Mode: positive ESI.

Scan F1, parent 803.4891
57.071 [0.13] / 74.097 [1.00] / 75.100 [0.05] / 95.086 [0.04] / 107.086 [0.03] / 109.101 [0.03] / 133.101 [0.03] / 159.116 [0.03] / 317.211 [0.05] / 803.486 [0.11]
No annotation. RT 10.5 min.

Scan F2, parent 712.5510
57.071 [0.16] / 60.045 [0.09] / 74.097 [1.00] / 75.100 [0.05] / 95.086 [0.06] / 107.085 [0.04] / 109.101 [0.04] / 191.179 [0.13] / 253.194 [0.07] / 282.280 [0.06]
No confident match or formula. RT 11.0 min.

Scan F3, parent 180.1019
55.055 [0.06] = C4H7+ / 70.066 [0.08] = C4H8N+ / 73.029 [1.00] = C3H5O2+ / 83.086 [0.24] = C6H11+ (C4H3NO2 lost) / 100.112 [0.33] / 108.081 [0.89] = C7H10N+ (C3H4O2 lost) / 109.084 [0.09] / 134.097 [0.09] = C9H12N+ (CH2O2 lost) / 152.107 [0.06] = C9H14NO+ (CO lost) / 180.102 [0.48] = C10H14NO2+ precursor
Composition C10H14NO2+; not identified further. Estimated probability 1.00. RT 11.3 min.

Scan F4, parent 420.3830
57.071 [0.13] = C4H9+ / 69.071 [0.06] = C5H9+ / 74.097 [1.00] / 81.070 [0.09] = C6H9+ / 89.060 [0.14] / 95.086 [0.07] = C7H11+ / 107.086 [0.06] = C8H11+ / 109.101 [0.07] = C8H13+ / 133.101 [0.07] / 135.117 [0.06]
Composition C27H50NO2+; not identified further. Estimated probability 0.99. RT 10.3 min.

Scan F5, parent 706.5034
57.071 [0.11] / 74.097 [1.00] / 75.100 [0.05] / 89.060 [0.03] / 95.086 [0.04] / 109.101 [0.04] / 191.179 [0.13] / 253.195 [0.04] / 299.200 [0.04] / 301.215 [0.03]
No confident match or formula. RT 10.9 min.

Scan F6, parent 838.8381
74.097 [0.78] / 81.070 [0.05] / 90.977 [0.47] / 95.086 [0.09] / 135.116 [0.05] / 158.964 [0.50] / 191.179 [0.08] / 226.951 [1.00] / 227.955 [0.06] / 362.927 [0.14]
Not annotated. RT 11.6 min.

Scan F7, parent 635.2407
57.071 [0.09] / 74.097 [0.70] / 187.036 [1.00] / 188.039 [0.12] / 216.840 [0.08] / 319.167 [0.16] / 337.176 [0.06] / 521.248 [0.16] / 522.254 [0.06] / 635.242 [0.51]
Not annotated. RT 10.3 min.

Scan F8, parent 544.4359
57.071 [0.10] = C4H9+ / 74.097 [1.00] / 75.100 [0.04] / 93.070 [0.02] / 95.086 [0.03] / 107.085 [0.03] / 109.101 [0.04] / 133.102 [0.02] / 135.117 [0.03] / 191.179 [0.04] = C14H23+
Composition C34H58NO4+; not identified further. Estimated probability 0.99. RT 10.5 min.

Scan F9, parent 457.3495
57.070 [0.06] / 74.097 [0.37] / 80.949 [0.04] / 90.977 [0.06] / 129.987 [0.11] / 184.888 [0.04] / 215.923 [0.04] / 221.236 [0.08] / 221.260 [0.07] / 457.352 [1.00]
No annotation. RT 11.6 min.

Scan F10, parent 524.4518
57.071 [0.15] = C4H9+ / 71.086 [0.07] = C5H11+ / 74.097 [0.86] / 75.100 [0.04] / 85.102 [0.07] = C6H13+ / 87.044 [0.03] / 89.060 [1.00] / 133.086 [0.52] / 177.112 [0.12] / 327.200 [0.05]
Composition C28H62NO7+; not identified further. Class: Organooxygen compounds. Estimated probability 0.99. RT 10.6 min.

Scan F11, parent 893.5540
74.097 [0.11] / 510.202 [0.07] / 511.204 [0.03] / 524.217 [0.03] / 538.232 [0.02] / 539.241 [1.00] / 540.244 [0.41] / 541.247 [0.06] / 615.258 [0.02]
No confident match or formula. RT 10.9 min.

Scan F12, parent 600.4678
57.071 [0.12] = C4H9+ / 74.097 [1.00] / 89.060 [0.75] = C4H9O2+ / 95.086 [0.05] = C7H11+ / 109.101 [0.06] = C8H13+ / 133.086 [0.30] / 173.133 [0.06] / 177.112 [0.08] = C8H17O4+ / 191.180 [0.09] = C14H23+ / 253.195 [0.07] = C19H25+
Composition C30H66NO10+; not identified further. Class: Organooxygen compounds. Estimated probability 0.99. RT 10.8 min.

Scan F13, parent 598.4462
57.071 [0.11] = C4H9+ / 74.097 [1.00] / 75.100 [0.05] / 81.070 [0.05] = C6H9+ / 89.060 [0.17] / 95.086 [0.06] = C7H11+ / 107.086 [0.05] = C8H11+ / 109.102 [0.05] = C8H13+ / 133.086 [0.08] / 133.101 [0.04]
Composition C37H60NO5+; not identified further. Estimated probability 0.94. RT 10.4 min.

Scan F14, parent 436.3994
57.071 [0.22] = C4H9+ / 71.086 [0.15] = C5H11+ / 74.097 [0.66] / 85.102 [0.10] = C6H13+ / 89.060 [1.00] / 90.063 [0.05] / 133.086 [0.45] / 177.113 [0.07] / 195.123 [0.10] = C8H19O5+ / 239.149 [0.10]
Composition C24H54NO5+; not identified further. Class: Organooxygen compounds. Estimated probability 0.99. RT 10.6 min.

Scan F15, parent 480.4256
57.071 [0.14] = C4H9+ / 71.086 [0.10] = C5H11+ / 74.097 [0.53] / 85.102 [0.06] = C6H13+ / 89.060 [1.00] / 133.086 [0.46] / 177.112 [0.09] / 217.896 [0.06] / 239.149 [0.04] = C10H23O6+ / 283.175 [0.10]
Composition C26H58NO6+; not identified further. Estimated probability 0.98. RT 10.6 min.

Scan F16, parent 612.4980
57.071 [0.13] = C4H9+ / 74.097 [1.00] / 89.060 [0.46] / 133.086 [0.23] / 205.195 [0.16] = C15H25+ / 211.148 [0.16] = C16H19+ / 253.195 [0.48] = C19H25+ / 254.198 [0.11] / 299.200 [0.39] = C20H27O2+ / 317.210 [0.09]
Composition C39H66NO4+; not identified further. Estimated probability 0.98. RT 10.6 min.

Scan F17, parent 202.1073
72.045 [0.14] = C3H6NO+ / 73.029 [1.00] = C3H5O2+ / 74.032 [0.04] / 90.055 [0.15] = C3H8NO2+ / 130.086 [0.29] = C6H12NO2+ (C3H4O2 lost) / 132.077 [0.07] / 149.133 [0.03] / 158.091 [0.03] / 161.082 [0.07] / 202.106 [0.30] = C9H16NO4+ precursor
Composition C9H16NO4+; not identified further. Estimated probability 0.99. RT 11.5 min.

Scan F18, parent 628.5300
57.071 [0.12] = C4H9+ / 74.097 [1.00] / 75.100 [0.06] / 89.060 [0.60] / 95.086 [0.06] = C7H11+ / 133.086 [0.30] / 177.112 [0.08] / 191.179 [0.13] = C14H23+ / 285.221 [0.06] = C20H29O+ / 303.232 [0.11] = C20H31O2+
Composition C40H70NO4+; not identified further. Estimated probability 1.00. RT 11.2 min.

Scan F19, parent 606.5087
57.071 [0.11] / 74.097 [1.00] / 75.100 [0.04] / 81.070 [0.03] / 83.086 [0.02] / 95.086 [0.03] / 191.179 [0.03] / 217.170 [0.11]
Unknown. RT 10.9 min.

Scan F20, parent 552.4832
57.071 [0.29] = C4H9+ / 71.086 [0.18] = C5H11+ / 74.097 [1.00] / 75.100 [0.06] / 83.086 [0.04] = C6H11+ / 85.102 [0.12] = C6H13+ / 89.060 [0.69] / 133.086 [0.22] / 177.113 [0.06] / 303.323 [0.06]
Composition C30H66NO7+; not identified further. Class: Organooxygen compounds. Estimated probability 0.95. RT 11.0 min.

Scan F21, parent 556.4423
57.071 [0.14] = C4H9+ / 74.097 [1.00] / 75.100 [0.04] / 89.060 [0.79] = C4H9O2+ / 95.086 [0.05] = C7H11+ / 121.101 [0.05] / 133.086 [0.36] / 159.116 [0.04] / 177.112 [0.07] = C8H17O4+ / 191.180 [0.05] = C14H23+
Composition C28H62NO9+; not identified further. Estimated probability 1.00. RT 10.6 min.

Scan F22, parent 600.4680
57.071 [0.09] = C4H9+ / 71.086 [0.06] = C5H11+ / 74.097 [0.41] / 87.044 [0.06] = C4H7O2+ / 89.060 [1.00] = C4H9O2+ / 90.064 [0.06] / 95.086 [0.07] = C7H11+ / 133.086 [0.56] / 177.112 [0.15] = C8H17O4+ / 303.324 [0.07]
Composition C30H66NO10+; not identified further. Class: Organooxygen compounds. Estimated probability 0.99. RT 11.6 min.

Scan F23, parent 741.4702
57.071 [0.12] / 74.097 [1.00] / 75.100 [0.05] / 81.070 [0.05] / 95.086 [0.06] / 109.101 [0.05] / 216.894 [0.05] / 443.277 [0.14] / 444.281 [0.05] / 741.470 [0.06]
Not annotated. RT 10.4 min.

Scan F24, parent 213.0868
73.029 [1.00] = C3H5O2+ / 74.033 [0.05] / 74.097 [0.07] / 80.948 [0.05] / 116.053 [0.04] / 141.066 [0.53] = C6H9N2O2+ (C3H4O2 lost) / 163.800 [0.04] / 213.087 [0.39] = C9H13N2O4+ precursor
Composition C9H13N2O4+; not identified further. Estimated probability 0.99. RT 11.4 min.

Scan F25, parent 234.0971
62.982 [0.05] / 73.029 [1.00] = C3H5O2+ / 116.070 [0.04] = C5H10NO2+ / 178.159 [0.04] / 188.091 [0.28] = C8H14NO4+ (CH2O2 lost) / 213.011 [0.23] / 234.097 [0.04] = C9H16NO6+ precursor
Composition C9H16NO6+; not identified further. Class: Carboxylic acids and derivatives. Estimated probability 0.99. RT 11.6 min.
Chance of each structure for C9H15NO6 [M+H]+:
- 2-[bis(2-formyloxyethyl)amino]ethyl formate, O=COCCN(CCOC=O)CCOC=O (42%)
- 3-[bis(2-formyloxyethyl)amino]propanoic acid, O=COCCN(CCOC=O)CCC(=O)O (5%)
- 3-[bis(2-carboxyethyl)amino]propanoic acid, O=C(O)CCN(CCC(=O)O)CCC(=O)O (4%)
- not listed (49%)

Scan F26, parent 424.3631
57.071 [0.26] = C4H9+ / 71.086 [0.27] = C5H11+ / 74.097 [0.96] / 85.101 [0.07] = C6H13+ / 89.060 [1.00] / 133.086 [0.52] / 155.071 [0.08] = C8H11O3+ / 177.110 [0.07] / 239.149 [0.19] = C10H23O6+ / 303.332 [0.10]
Composition C22H50NO6+; not identified further. Class: Organooxygen compounds. Estimated probability 0.98. RT 11.4 min.

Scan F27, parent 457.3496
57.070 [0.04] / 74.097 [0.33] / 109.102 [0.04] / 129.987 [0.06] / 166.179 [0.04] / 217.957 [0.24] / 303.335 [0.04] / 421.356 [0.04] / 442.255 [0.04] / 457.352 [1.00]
Unknown. RT 11.4 min.

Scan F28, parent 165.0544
91.055 [0.06] = C7H7+ (C2H2O3 lost) / 119.049 [0.30] = C8H7O+ (CH2O2 lost) / 120.053 [0.03] / 147.044 [1.00] = C9H7O2+ (H2O lost) / 148.047 [0.11]
[M+H]+, C9H8O3, O=C(O)C=Cc1ccc(O)cc1, p-coumaric acid [level 2] Could also be 3-hydroxycinnamic acid (O=C(O)C=Cc1cccc(O)c1). Class: Cinnamic acids and derivatives. RT 10.3 min.

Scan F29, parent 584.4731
57.071 [0.15] = C4H9+ / 74.097 [1.00] / 75.100 [0.05] / 89.060 [0.84] = C4H9O2+ / 90.063 [0.05] / 109.101 [0.06] = C8H13+ / 121.101 [0.06] / 133.086 [0.38] / 177.111 [0.08] = C8H17O4+ / 191.179 [0.10] = C14H23+
Composition C30H66NO9+; not identified further. Class: Organooxygen compounds. Estimated probability 0.97. RT 10.7 min.

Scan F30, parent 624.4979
57.071 [0.11] = C4H9+ / 74.097 [1.00] / 75.100 [0.04] / 95.086 [0.04] / 109.101 [0.04] / 191.179 [0.22] = C14H23+ / 216.761 [0.13] / 217.194 [0.05] / 253.194 [0.07] = C19H25+ / 299.200 [0.06] = C20H27O2+
Composition C40H66NO4+; not identified further. Estimated probability 0.98. RT 10.8 min.

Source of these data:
Source given for the study: environmental samples
Instrument: Q Exactive HF
Preparation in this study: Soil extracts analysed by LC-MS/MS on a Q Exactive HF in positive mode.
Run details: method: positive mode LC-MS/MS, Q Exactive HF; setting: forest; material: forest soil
Title: Tuebingen Forest Soil Meta-Metabolome
